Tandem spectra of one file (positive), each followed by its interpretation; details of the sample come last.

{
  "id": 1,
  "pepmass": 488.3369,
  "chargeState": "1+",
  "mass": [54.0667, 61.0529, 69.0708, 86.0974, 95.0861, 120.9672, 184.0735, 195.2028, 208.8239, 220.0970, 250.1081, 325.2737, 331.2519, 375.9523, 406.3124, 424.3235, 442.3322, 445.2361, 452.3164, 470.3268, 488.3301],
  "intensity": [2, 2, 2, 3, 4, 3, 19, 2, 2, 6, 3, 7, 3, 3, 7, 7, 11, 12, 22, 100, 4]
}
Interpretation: Ion formula probably C29H46NO5+. Confidence 0.86. Elutes at 16.0 min.
Annotated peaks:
m/z 470.3268 C29H44NO4+ (H2O lost)
m/z 452.3164 C29H42NO3+ (2 H2O lost)
m/z 442.3322 C28H44NO3+ (CH2O2 lost)
m/z 424.3235 C28H42NO2+ (CH2O2 + H2O lost)
m/z 406.3124 C28H40NO+ (CH6O4 lost)
m/z 220.0970 C12H14NO3+
m/z 184.0735 C9H12O4+•

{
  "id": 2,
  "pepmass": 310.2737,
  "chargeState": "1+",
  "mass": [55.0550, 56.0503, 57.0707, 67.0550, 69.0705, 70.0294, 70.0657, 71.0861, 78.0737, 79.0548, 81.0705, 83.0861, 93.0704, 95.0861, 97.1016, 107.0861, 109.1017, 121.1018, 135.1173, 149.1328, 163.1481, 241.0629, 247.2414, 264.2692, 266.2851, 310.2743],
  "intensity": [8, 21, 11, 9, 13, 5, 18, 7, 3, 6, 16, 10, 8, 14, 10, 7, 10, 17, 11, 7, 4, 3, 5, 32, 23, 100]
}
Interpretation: Composition C19H36NO2+; not identified further. Confidence 1.00. Elutes at 16.1 min.
Annotated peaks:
m/z 310.2743 precursor
m/z 266.2851 C18H36N+ (CO2 lost)
m/z 264.2692 C18H34N+ (CH2O2 lost)
m/z 163.1481 C12H19+
m/z 149.1328 C11H17+
m/z 135.1173 C10H15+
m/z 121.1018 C9H13+
m/z 109.1017 C8H13+
m/z 107.0861 C8H11+
m/z 97.1016 C7H13+
m/z 95.0861 C7H11+
m/z 93.0704 C7H9+
m/z 83.0861 C6H11+
m/z 81.0705 C6H9+
m/z 79.0548 C6H7+
m/z 71.0861 C5H11+
m/z 70.0657 C4H8N+
m/z 70.0294 C3H4NO+
m/z 69.0705 C5H9+
m/z 67.0550 C5H7+
m/z 57.0707 C4H9+
m/z 56.0503 C3H6N+
m/z 55.0550 C4H7+

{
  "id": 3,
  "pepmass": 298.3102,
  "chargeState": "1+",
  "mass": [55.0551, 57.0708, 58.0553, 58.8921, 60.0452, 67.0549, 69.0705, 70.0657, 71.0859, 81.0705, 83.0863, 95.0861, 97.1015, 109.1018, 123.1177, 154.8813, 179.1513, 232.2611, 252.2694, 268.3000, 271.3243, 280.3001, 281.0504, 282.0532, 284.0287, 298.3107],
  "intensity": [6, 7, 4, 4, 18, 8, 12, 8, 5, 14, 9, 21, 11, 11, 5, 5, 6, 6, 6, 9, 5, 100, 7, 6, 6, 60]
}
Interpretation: Composition C19H40NO+; not identified further. Confidence 1.00. Elutes at 16.1 min.
Annotated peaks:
m/z 298.3107 precursor
m/z 280.3001 C19H38N+ (H2O lost)
m/z 252.2694 C17H34N+ (C2H6O lost)
m/z 123.1177 C9H15+
m/z 109.1018 C8H13+
m/z 97.1015 C7H13+
m/z 95.0861 C7H11+
m/z 83.0863 C6H11+
m/z 81.0705 C6H9+
m/z 71.0859 C5H11+
m/z 70.0657 C4H8N+
m/z 69.0705 C5H9+
m/z 67.0549 C5H7+
m/z 60.0452 C2H6NO+
m/z 57.0708 C4H9+
m/z 55.0551 C4H7+

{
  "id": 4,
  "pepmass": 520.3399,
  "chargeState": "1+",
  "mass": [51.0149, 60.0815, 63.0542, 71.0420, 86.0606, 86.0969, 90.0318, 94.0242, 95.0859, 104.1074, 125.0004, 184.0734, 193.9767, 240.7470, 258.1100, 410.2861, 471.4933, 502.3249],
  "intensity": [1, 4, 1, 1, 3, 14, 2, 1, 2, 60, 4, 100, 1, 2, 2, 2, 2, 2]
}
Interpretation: Lipid: LPC 18:2 (C26H50NO7P, [M+H]+). Elutes at 16.2 min.
Annotated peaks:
m/z 184.0734 C5H15NO4P+
m/z 125.0004 C2H6O4P+
m/z 104.1074 C5H14NO+
m/z 86.0969 C5H12N+

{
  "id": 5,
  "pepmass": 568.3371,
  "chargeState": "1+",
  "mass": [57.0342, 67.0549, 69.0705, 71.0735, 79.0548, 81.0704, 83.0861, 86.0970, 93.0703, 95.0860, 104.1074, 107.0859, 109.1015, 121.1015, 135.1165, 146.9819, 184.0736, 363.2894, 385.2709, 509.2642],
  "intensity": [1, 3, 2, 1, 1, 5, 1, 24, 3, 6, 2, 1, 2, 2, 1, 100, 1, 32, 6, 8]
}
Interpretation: Lipid LPC 20:3 (C28H52NO7P, [M+Na]+); chains and positions are not fixed. Confidence 0.91. Elutes at 16.2 min.
Annotated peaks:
m/z 509.2642 C25H43NaO7P+ (C3H9N lost)
m/z 363.2894 C21H40NaO3+
m/z 146.9819 C2H5NaO4P+
m/z 95.0860 C7H11+
m/z 86.0970 C5H12N+
m/z 81.0704 C6H9+

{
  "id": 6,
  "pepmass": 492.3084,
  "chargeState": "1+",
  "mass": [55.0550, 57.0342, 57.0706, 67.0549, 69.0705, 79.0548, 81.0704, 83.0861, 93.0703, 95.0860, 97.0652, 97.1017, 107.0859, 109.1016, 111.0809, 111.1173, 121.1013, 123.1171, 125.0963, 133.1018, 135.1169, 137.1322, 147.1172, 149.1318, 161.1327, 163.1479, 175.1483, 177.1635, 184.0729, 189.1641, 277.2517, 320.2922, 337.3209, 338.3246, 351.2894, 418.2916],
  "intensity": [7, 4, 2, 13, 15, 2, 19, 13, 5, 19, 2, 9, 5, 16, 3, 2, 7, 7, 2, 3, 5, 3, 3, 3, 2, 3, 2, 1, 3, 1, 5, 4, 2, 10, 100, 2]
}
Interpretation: Lipid: LPE 19:2 (C24H46NO7P, [M+H]+). Double-bond position and branching are not determined. Elutes at 16.2 min.
Annotated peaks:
m/z 135.1169 C10H15+
m/z 123.1171 C9H15+
m/z 121.1013 C9H13+
m/z 109.1016 C8H13+
m/z 107.0859 C8H11+
m/z 97.1017 C7H13+
m/z 95.0860 C7H11+
m/z 93.0703 C7H9+
m/z 83.0861 C6H11+
m/z 81.0704 C6H9+
m/z 69.0705 C5H9+
m/z 67.0549 C5H7+
m/z 57.0342 C3H5O+
m/z 55.0550 C4H7+

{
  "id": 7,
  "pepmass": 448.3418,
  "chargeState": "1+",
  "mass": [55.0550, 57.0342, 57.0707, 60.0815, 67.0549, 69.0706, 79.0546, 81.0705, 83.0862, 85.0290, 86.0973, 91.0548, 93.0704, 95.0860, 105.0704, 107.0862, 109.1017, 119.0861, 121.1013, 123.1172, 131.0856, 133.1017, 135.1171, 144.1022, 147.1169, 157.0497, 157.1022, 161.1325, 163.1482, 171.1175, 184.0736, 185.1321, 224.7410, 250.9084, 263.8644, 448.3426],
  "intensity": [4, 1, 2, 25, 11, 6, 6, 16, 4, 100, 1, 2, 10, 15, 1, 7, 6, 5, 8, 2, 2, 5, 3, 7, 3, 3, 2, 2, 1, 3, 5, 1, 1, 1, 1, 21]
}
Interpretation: CAR 20:4, C27H45NO4, [M+H]+ (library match). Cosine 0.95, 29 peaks. Elutes at 16.2 min.
Annotated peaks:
m/z 448.3426 precursor
m/z 171.1175 C13H15+
m/z 161.1325 C12H17+
m/z 157.1022 C12H13+
m/z 157.0497 C7H9O4+
m/z 147.1169 C11H15+
m/z 144.1022 C7H14NO2+
m/z 135.1171 C10H15+
m/z 133.1017 C10H13+
m/z 131.0856 C10H11+
m/z 123.1172 C9H15+
m/z 121.1013 C9H13+
m/z 119.0861 C9H11+
m/z 109.1017 C8H13+
m/z 107.0862 C8H11+
m/z 105.0704 C8H9+
m/z 95.0860 C7H11+
m/z 93.0704 C7H9+
m/z 91.0548 C7H7+
m/z 85.0290 C4H5O2+
m/z 83.0862 C6H11+
m/z 81.0705 C6H9+
m/z 79.0546 C6H7+
m/z 69.0706 C5H9+
m/z 67.0549 C5H7+
m/z 60.0815 C3H10N+
m/z 57.0707 C4H9+
m/z 57.0342 C3H5O+
m/z 55.0550 C4H7+

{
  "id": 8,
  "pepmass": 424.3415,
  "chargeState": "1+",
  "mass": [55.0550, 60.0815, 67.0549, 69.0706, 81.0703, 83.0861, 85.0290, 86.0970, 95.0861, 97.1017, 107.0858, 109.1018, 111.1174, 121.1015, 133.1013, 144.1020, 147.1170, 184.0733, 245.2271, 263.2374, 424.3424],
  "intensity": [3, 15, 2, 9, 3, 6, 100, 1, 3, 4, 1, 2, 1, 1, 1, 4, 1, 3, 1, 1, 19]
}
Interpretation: Composition C25H46NO4+; not identified further. Confidence 1.00. Elutes at 16.2 min.
Annotated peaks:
m/z 424.3424 precursor
m/z 97.1017 C7H13+
m/z 85.0290 C4H5O2+
m/z 83.0861 C6H11+
m/z 69.0706 C5H9+
m/z 60.0815 C3H10N+

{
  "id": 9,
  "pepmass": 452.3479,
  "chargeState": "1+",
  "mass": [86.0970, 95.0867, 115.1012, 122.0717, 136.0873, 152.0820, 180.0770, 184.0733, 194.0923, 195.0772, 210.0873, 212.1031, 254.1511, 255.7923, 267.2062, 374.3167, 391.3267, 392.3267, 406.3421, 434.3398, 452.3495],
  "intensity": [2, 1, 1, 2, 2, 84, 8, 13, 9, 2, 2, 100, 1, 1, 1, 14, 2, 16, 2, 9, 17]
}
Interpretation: C25H46N3O4+ fits the precursor and fragments; [M+H]+ of C25H45N3O4. Structure not assigned. Elutes at 16.3 min.
Annotated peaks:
m/z 452.3495 precursor
m/z 434.3398 C25H44N3O3+ (H2O lost)
m/z 212.1031 C9H14N3O3+
m/z 194.0923 C9H12N3O2+
m/z 184.0733 C7H10N3O3+
m/z 180.0770 C8H10N3O2+
m/z 152.0820 C7H10N3O+

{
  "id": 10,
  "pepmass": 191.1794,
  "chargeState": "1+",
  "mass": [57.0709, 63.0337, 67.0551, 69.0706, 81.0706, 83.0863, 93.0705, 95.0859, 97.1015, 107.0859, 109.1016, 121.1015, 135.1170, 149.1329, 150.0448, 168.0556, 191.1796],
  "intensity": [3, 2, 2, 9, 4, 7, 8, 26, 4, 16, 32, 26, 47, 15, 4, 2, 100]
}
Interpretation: Composition C14H23+; not identified further. Confidence 1.00. Elutes at 16.3 min.
Annotated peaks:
m/z 191.1796 precursor
m/z 149.1329 C11H17+ (C3H6 lost)
m/z 135.1170 C10H15+ (C4H8 lost)
m/z 121.1015 C9H13+ (C5H10 lost)
m/z 109.1016 C8H13+ (C6H10 lost)
m/z 107.0859 C8H11+ (C6H12 lost)
m/z 97.1015 C7H13+ (C7H10 lost)
m/z 95.0859 C7H11+ (C7H12 lost)
m/z 93.0705 C7H9+ (C7H14 lost)
m/z 83.0863 C6H11+
m/z 81.0706 C6H9+
m/z 69.0706 C5H9+
m/z 67.0551 C5H7+
m/z 57.0709 C4H9+

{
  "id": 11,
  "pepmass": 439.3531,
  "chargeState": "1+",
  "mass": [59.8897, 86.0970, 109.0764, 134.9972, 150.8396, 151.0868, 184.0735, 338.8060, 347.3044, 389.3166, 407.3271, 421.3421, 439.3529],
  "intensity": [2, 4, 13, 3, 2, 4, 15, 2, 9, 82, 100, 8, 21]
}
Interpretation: Ion formula probably C25H47N2O4+. Confidence 0.74. Elutes at 16.3 min.
Annotated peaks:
m/z 439.3529 precursor
m/z 407.3271 C24H43N2O3+ (CH4O lost)
m/z 389.3166 C24H41N2O2+ (CH6O2 lost)
m/z 184.0735 C9H12O4+•
m/z 151.0868 C8H11N2O+
m/z 109.0764 C6H9N2+

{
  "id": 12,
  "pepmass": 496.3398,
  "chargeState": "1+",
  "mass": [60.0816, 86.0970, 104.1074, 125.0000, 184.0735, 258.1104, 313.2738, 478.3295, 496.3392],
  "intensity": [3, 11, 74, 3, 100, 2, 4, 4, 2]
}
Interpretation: lysophosphatidylcholine; LPC 16:0; C24H50NO7P; [M+H]+. Elutes at 16.3 min.
Annotated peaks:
m/z 496.3392 precursor
m/z 184.0735 C5H15NO4P+
m/z 104.1074 C5H14NO+
m/z 86.0970 C5H12N+

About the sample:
Source: Caenorhabditis elegans
Mass spectrometer: Q Exactive HF
Material: worm body (endo-metabolome)
Method: MS2 acquisition: top5
Genotype: glo-1 null mutant
Title: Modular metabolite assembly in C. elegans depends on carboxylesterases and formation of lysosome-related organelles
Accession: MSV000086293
